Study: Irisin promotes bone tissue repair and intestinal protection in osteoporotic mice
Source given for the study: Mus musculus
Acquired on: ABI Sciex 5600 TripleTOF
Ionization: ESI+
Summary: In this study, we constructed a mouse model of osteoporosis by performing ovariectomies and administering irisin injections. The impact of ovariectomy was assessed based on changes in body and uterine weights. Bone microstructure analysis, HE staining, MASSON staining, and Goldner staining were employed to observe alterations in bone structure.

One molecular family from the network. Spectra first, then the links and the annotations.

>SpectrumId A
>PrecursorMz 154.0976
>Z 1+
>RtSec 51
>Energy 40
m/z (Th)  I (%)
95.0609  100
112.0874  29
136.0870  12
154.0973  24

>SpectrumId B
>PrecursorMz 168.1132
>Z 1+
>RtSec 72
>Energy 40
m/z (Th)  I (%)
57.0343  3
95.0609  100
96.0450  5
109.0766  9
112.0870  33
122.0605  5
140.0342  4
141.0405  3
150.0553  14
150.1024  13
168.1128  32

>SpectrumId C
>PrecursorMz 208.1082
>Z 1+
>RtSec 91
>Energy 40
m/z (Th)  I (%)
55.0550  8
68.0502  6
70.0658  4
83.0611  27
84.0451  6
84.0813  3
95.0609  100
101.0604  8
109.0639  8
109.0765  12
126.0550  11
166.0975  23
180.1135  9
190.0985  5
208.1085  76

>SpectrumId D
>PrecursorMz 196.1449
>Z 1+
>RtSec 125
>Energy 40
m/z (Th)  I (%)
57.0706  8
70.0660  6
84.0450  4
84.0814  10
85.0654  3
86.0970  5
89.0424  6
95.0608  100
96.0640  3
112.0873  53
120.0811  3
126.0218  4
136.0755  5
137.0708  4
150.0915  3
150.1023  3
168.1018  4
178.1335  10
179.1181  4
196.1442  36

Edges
B - A: 14.0156 (+CH2)
D - B: 28.0317 (+C2H4)
C - A: 54.0106 (+C3H2O)

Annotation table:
B: [M+H]+ of C8H13N3O; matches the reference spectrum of n1c[nH]cc1CCNC(=O)CC.
A: [M+H]+ of N-Acetylhistamine (C7H11N3O); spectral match. CC(O)=NCCc1cnc[nH]1
D: Ion formula C10H18N3O+; adduct and structure open.
C: Likely formula C10H13N3O2 ([M+H]+, ion C10H14N3O2+).
